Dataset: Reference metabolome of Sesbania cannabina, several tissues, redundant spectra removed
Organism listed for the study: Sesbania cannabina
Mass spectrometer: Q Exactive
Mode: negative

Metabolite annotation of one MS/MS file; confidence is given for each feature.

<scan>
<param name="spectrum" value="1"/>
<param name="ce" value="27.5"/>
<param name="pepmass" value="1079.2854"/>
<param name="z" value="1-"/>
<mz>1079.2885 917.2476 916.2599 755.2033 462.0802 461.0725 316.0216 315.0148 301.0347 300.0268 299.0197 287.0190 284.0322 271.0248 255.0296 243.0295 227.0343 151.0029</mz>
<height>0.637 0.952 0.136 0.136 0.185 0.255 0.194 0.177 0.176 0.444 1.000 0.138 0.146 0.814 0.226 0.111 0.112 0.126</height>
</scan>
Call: Ion C48H55O28-, likely [M-H]- of C48H56O28; structure open. (p = 0.97).
Assigned peaks: m/z 227.0343 C13H7O4- | m/z 243.0295 C13H7O5- | m/z 284.0322 C15H8O6-• | m/z 300.0268 C15H8O7-• | m/z 301.0347 C15H9O7- | m/z 316.0216 C15H8O8-• | m/z 461.0725 C21H17O12- | m/z 462.0802 C21H18O12-• | m/z 755.2033 C33H39O20- | m/z 1079.2885 precursor

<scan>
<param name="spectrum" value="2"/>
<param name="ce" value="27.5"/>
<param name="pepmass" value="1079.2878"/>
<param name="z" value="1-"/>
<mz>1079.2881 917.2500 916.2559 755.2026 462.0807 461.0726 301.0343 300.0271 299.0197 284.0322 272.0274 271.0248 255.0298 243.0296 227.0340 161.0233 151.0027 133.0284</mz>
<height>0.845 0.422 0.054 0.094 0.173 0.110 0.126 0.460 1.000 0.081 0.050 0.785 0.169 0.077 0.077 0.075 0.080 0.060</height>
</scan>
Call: Ion C48H55O28-, likely [M-H]- of C48H56O28; structure open. (p = 0.97).
Assigned peaks: m/z 243.0296 C13H7O5- | m/z 300.0271 C15H8O7-• | m/z 461.0726 C21H17O12- | m/z 462.0807 C21H18O12-• | m/z 755.2026 C33H39O20- | m/z 917.2500 C46H45O20- | m/z 1079.2881 precursor

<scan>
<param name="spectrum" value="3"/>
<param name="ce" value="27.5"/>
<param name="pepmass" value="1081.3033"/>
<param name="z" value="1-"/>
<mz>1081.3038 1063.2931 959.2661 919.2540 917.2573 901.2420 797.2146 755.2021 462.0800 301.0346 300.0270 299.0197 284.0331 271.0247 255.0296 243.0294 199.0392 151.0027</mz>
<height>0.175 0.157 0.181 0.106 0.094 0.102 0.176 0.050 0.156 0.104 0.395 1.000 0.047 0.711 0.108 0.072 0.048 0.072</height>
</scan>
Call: Composition C48H57O28-; not identified further. (p = 0.95).
Assigned peaks: m/z 199.0392 C12H7O3- | m/z 243.0294 C13H7O5- | m/z 300.0270 C15H8O7-• | m/z 301.0346 C15H9O7- | m/z 462.0800 C21H18O12-• | m/z 755.2021 C33H39O20- | m/z 797.2146 C35H41O21- | m/z 901.2420 C42H45O22- | m/z 917.2573 C39H49O25- | m/z 919.2540 C42H47O23- | m/z 959.2661 C41H51O26- | m/z 1063.2931 C48H55O27- (H2O lost) | m/z 1081.3038 precursor

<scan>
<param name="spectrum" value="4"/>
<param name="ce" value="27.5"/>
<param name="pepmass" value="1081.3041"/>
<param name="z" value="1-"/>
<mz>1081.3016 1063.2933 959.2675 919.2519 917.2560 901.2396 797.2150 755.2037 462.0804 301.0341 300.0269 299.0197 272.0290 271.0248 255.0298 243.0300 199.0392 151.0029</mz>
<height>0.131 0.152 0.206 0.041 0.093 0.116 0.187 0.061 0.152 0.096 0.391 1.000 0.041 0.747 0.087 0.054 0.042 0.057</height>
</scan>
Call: Composition C48H57O28-; not identified further. (p = 0.95).
Assigned peaks: m/z 199.0392 C12H7O3- | m/z 243.0300 C13H7O5- | m/z 300.0269 C15H8O7-• | m/z 462.0804 C21H18O12-• | m/z 755.2037 C33H39O20- | m/z 797.2150 C35H41O21- | m/z 901.2396 C42H45O22- | m/z 917.2560 C39H49O25- | m/z 919.2519 C42H47O23- | m/z 959.2675 C41H51O26- | m/z 1063.2933 C48H55O27- (H2O lost) | m/z 1081.3016 precursor

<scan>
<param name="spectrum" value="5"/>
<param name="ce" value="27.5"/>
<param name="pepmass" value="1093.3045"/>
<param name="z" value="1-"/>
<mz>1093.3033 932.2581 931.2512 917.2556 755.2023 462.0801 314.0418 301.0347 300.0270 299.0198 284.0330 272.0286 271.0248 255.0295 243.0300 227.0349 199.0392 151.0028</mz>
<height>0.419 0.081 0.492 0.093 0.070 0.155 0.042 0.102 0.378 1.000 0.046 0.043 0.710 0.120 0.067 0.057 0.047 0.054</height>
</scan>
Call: Ion C49H57O28-, likely [M-H]- of C49H58O28; structure open. (p = 0.96).
Assigned peaks: m/z 227.0349 C13H7O4- | m/z 243.0300 C13H7O5- | m/z 300.0270 C15H8O7-• | m/z 301.0347 C15H9O7- | m/z 462.0801 C21H18O12-• | m/z 755.2023 C33H39O20- | m/z 917.2556 C39H49O25- | m/z 931.2512 C43H47O23- | m/z 1093.3033 precursor

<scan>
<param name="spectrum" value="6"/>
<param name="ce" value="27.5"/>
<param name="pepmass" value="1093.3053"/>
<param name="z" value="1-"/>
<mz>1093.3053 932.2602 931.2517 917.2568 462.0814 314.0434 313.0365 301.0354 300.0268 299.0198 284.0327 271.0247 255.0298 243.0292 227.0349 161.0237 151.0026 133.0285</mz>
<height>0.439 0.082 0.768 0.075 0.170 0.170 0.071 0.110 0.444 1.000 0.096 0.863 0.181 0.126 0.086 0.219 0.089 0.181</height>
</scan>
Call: Ion C49H57O28-, likely [M-H]- of C49H58O28; structure open. (p = 0.96).
Assigned peaks: m/z 161.0237 C9H5O3- | m/z 227.0349 C13H7O4- | m/z 243.0292 C13H7O5- | m/z 300.0268 C15H8O7-• | m/z 301.0354 C15H9O7- | m/z 313.0365 C16H9O7- | m/z 314.0434 C16H10O7-• | m/z 462.0814 C21H18O12-• | m/z 917.2568 C39H49O25- | m/z 931.2517 C43H47O23- | m/z 1093.3053 precursor

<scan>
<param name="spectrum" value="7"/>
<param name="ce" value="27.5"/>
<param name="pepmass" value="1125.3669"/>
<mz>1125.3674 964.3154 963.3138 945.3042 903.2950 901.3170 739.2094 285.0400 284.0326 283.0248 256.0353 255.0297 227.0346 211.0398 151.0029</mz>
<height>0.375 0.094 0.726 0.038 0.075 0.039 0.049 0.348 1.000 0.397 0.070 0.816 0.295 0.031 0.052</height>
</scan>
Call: Unknown.
